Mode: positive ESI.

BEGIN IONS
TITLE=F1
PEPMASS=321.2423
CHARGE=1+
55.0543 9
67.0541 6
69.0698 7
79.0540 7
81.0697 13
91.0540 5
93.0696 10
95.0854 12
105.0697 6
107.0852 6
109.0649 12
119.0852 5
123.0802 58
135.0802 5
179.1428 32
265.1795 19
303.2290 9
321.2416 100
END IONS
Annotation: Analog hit: FA 18:4 | [M+H]+ | delta +44.0262 | +C2H4O. (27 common, 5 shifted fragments) Formula C20H32O3, [M+H]+. The formula is firmer than the structure. tR 7.3 min.
Annotated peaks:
  55.0543 C4H7+
  67.0541 C5H7+
  69.0698 C5H9+
  79.0540 C6H7+
  81.0697 C6H9+
  91.0540 C7H7+
  93.0696 C7H9+
  95.0854 C7H11+
  105.0697 C8H9+
  107.0852 C8H11+
  109.0649 C7H9O+
  119.0852 C9H11+
  123.0802 C8H11O+ (C12H22O2 lost)
  135.0802 C9H11O+ (C11H22O2 lost)
  179.1428 C12H19O+ (C8H14O2 lost)
  321.2416 C20H33O3+ precursor

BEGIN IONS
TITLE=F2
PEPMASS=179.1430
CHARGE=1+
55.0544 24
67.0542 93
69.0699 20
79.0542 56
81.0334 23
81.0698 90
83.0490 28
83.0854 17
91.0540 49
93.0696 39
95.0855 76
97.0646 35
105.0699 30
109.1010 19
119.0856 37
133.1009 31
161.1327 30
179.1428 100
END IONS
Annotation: Ion formula C12H19O+; adduct and structure open. May be an in-source fragment of F1. tR 7.3 min.
Annotated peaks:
  55.0544 C4H7+ (C8H12O lost)
  67.0542 C5H7+ (C7H12O lost)
  69.0699 C5H9+ (C7H10O lost)
  79.0542 C6H7+ (C6H12O lost)
  81.0334 C5H5O+ (C7H14 lost)
  81.0698 C6H9+ (C6H10O lost)
  83.0490 C5H7O+ (C7H12 lost)
  83.0854 C6H11+ (C6H8O lost)
  91.0540 C7H7+ (C5H12O lost)
  93.0696 C7H9+ (C5H10O lost)
  95.0855 C7H11+ (C5H8O lost)
  97.0646 C6H9O+ (C6H10 lost)
  105.0699 C8H9+ (C4H10O lost)
  109.1010 C8H13+ (C4H6O lost)
  119.0856 C9H11+ (C3H8O lost)
  133.1009 C10H13+ (C2H6O lost)
  161.1327 C12H17+ (H2O lost)
  179.1428 C12H19O+ precursor

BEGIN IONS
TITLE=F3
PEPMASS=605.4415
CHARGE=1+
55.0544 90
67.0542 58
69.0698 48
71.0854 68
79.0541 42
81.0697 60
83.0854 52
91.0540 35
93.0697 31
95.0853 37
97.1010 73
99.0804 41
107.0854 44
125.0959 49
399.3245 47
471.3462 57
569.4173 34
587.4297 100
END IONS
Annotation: Tentative composition C36H61O7+. tR 7.4 min.
Annotated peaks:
  55.0544 C4H7+
  67.0542 C5H7+
  69.0698 C5H9+
  71.0854 C5H11+
  79.0541 C6H7+
  81.0697 C6H9+
  83.0854 C6H11+
  91.0540 C7H7+
  93.0697 C7H9+
  95.0853 C7H11+
  97.1010 C7H13+
  99.0804 C6H11O+
  107.0854 C8H11+
  125.0959 C8H13O+
  399.3245 C27H43O2+
  471.3462 C30H47O4+ (C6H14O3 lost)
  569.4173 C36H57O5+ (2 H2O lost)
  587.4297 C36H59O6+ (H2O lost)

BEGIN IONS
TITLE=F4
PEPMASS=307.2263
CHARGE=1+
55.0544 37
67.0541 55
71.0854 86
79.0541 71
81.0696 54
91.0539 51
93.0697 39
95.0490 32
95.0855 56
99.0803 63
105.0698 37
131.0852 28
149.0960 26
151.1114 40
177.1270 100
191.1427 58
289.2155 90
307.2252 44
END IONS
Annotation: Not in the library, but it fragments like FA 18:3;O offset by +12.0000 = +C. 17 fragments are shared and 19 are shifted. Formula C19H30O3, [M+H]+. The scaffold is a hypothesis. tR 7.4 min.
Annotated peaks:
  55.0544 C4H7+
  67.0541 C5H7+
  71.0854 C5H11+
  79.0541 C6H7+
  81.0696 C6H9+
  91.0539 C7H7+
  93.0697 C7H9+
  95.0490 C6H7O+
  95.0855 C7H11+
  99.0803 C6H11O+
  105.0698 C8H9+
  131.0852 C10H11+ (C9H20O3 lost)
  149.0960 C10H13O+ (C9H18O2 lost)
  151.1114 C10H15O+ (C9H16O2 lost)
  177.1270 C12H17O+ (C7H14O2 lost)
  191.1427 C13H19O+ (C6H12O2 lost)
  289.2155 C19H29O2+ (H2O lost)
  307.2252 C19H31O3+ precursor

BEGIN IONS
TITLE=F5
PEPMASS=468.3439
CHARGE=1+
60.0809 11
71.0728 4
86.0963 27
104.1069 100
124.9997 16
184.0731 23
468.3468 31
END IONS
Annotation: Ion formula C23H51NO6P+; adduct and structure open. Possibly formed in the source. tR 7.4 min.
Annotated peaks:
  60.0809 C3H10N+
  86.0963 C5H12N+
  104.1069 C5H14NO+
  124.9997 C2H6O4P+
  184.0731 C5H15NO4P+
  468.3468 C23H51NO6P+ precursor

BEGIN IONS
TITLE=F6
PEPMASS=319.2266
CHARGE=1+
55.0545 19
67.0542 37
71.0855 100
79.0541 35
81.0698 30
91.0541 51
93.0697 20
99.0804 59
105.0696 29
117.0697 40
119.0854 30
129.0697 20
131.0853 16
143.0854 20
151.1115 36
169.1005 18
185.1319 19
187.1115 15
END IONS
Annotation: Ion formula C20H31O3+; adduct and structure open. tR 7.4 min.
Annotated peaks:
  55.0545 C4H7+
  67.0542 C5H7+
  71.0855 C5H11+
  79.0541 C6H7+
  81.0698 C6H9+
  91.0541 C7H7+
  93.0697 C7H9+
  99.0804 C6H11O+
  105.0696 C8H9+
  117.0697 C9H9+
  119.0854 C9H11+
  129.0697 C10H9+ (C10H22O3 lost)
  131.0853 C10H11+ (C10H20O3 lost)
  143.0854 C11H11+ (C9H20O3 lost)
  151.1115 C10H15O+ (C10H16O2 lost)
  169.1005 C13H13+ (C7H18O3 lost)
  185.1319 C14H17+ (C6H14O3 lost)
  187.1115 C13H15O+ (C7H16O2 lost)

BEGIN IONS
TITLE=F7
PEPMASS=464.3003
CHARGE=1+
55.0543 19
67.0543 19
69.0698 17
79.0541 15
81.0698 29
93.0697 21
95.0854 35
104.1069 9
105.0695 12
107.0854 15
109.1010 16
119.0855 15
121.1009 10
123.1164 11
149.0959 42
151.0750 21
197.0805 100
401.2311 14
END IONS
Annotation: Tentative composition C26H42NO6+. tR 7.5 min.
Annotated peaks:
  55.0543 C4H7+
  67.0543 C5H7+
  69.0698 C5H9+
  79.0541 C6H7+
  81.0698 C6H9+
  93.0697 C7H9+
  95.0854 C7H11+
  105.0695 C8H9+
  107.0854 C8H11+
  109.1010 C8H13+
  119.0855 C9H11+
  121.1009 C9H13+
  123.1164 C9H15+
  149.0959 C10H13O+
  151.0750 C9H11O2+
  197.0805 C10H13O4+
  401.2311 C24H33O5+ (C2H9NO lost)

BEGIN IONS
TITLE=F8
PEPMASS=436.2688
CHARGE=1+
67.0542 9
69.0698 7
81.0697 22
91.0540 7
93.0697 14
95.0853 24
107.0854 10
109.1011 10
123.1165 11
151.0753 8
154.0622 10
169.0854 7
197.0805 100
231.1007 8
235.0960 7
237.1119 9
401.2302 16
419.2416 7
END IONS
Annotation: Ion C24H38NO6+, likely [M+NH4]+ of C24H34O6; structure open. tR 7.5 min.
Annotated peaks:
  67.0542 C5H7+
  69.0698 C5H9+
  81.0697 C6H9+
  91.0540 C7H7+
  93.0697 C7H9+
  95.0853 C7H11+
  107.0854 C8H11+
  109.1011 C8H13+
  123.1165 C9H15+
  151.0753 C9H11O2+
  154.0622 C8H10O3+•
  169.0854 C9H13O3+
  197.0805 C10H13O4+
  231.1007 C14H15O3+
  235.0960 C13H15O4+
  237.1119 C13H17O4+ (C11H21NO2 lost)
  419.2416 C24H35O6+ (NH3 lost)

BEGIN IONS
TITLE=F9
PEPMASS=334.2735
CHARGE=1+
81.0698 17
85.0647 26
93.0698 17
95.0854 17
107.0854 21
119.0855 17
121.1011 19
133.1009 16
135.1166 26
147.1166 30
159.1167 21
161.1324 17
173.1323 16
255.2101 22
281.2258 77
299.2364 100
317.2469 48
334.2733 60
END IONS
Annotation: Ion formula C21H36NO2+; adduct and structure open. tR 7.5 min.
Annotated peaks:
  81.0698 C6H9+
  85.0647 C5H9O+
  93.0698 C7H9+
  95.0854 C7H11+
  107.0854 C8H11+
  119.0855 C9H11+
  121.1011 C9H13+
  133.1009 C10H13+
  135.1166 C10H15+ (C11H21NO2 lost)
  147.1166 C11H15+ (C10H21NO2 lost)
  159.1167 C12H15+ (C9H21NO2 lost)
  161.1324 C12H17+ (C9H19NO2 lost)
  173.1323 C13H17+ (C8H19NO2 lost)
  255.2101 C19H27+ (C2H9NO2 lost)
  281.2258 C21H29+ (2 H2O + NH3 lost)
  299.2364 C21H31O+ (H2O + NH3 lost)
  317.2469 C21H33O2+ (NH3 lost)
  334.2733 C21H36NO2+ precursor

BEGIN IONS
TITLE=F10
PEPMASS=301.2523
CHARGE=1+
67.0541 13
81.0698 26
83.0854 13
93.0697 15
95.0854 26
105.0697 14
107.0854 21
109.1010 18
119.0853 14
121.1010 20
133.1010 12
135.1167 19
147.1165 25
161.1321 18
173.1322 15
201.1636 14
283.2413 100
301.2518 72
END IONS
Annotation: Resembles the [M+H-H2O]+ spectrum of Androsterone (CC12CCC3C(CCC4CC(O)CCC43C)C1CCC2=O, m/z 273.2213); the precursor differs by +C2H4. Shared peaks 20, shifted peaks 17. That gives C21H33O+. The formula is firmer than the structure. tR 7.5 min.
Annotated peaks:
  67.0541 C5H7+
  81.0698 C6H9+
  83.0854 C6H11+
  93.0697 C7H9+
  95.0854 C7H11+
  105.0697 C8H9+ (C13H24O lost)
  107.0854 C8H11+ (C13H22O lost)
  109.1010 C8H13+ (C13H20O lost)
  119.0853 C9H11+ (C12H22O lost)
  121.1010 C9H13+ (C12H20O lost)
  133.1010 C10H13+ (C11H20O lost)
  135.1167 C10H15+ (C11H18O lost)
  147.1165 C11H15+ (C10H18O lost)
  161.1321 C12H17+ (C9H16O lost)
  173.1322 C13H17+ (C8H16O lost)
  201.1636 C15H21+ (C6H12O lost)
  283.2413 C21H31+ (H2O lost)
  301.2518 C21H33O+ precursor

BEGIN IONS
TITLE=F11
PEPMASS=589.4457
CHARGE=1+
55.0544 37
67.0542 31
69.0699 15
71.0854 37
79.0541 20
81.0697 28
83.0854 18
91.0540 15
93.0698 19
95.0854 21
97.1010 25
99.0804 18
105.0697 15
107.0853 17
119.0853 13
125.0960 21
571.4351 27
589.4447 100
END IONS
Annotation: Ion formula C36H61O6+; adduct and structure open. tR 7.5 min.
Annotated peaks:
  55.0544 C4H7+
  67.0542 C5H7+
  69.0699 C5H9+
  71.0854 C5H11+
  79.0541 C6H7+
  81.0697 C6H9+
  83.0854 C6H11+
  91.0540 C7H7+
  93.0698 C7H9+
  95.0854 C7H11+
  97.1010 C7H13+
  99.0804 C6H11O+
  105.0697 C8H9+
  107.0853 C8H11+
  119.0853 C9H11+
  125.0960 C8H13O+
  571.4351 C36H59O5+ (H2O lost)
  589.4447 C36H61O6+ precursor

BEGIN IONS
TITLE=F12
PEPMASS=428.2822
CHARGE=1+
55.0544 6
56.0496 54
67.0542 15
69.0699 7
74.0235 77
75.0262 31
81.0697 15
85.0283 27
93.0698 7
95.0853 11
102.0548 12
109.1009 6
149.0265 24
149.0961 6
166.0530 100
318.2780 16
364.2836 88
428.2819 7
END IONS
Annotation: Ion C23H42NO4S+, likely [M+H]+ of C23H41NO4S; structure open. tR 7.6 min.
Annotated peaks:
  55.0544 C4H7+
  56.0496 C3H6N+
  67.0542 C5H7+
  69.0699 C5H9+
  74.0235 C2H4NO2+
  81.0697 C6H9+
  85.0283 C4H5O2+
  93.0698 C7H9+
  95.0853 C7H11+
  102.0548 C4H8NO2+
  109.1009 C8H13+
  149.0265 C5H9O3S+
  149.0961 C10H13O+
  166.0530 C5H12NO3S+
  318.2780 C21H36NO+ (C2H6O3S lost)
  364.2836 C22H38NO3+ (CH4OS lost)
  428.2819 C23H42NO4S+ precursor

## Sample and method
Source: Mus musculus
Instrument: Q Exactive
Study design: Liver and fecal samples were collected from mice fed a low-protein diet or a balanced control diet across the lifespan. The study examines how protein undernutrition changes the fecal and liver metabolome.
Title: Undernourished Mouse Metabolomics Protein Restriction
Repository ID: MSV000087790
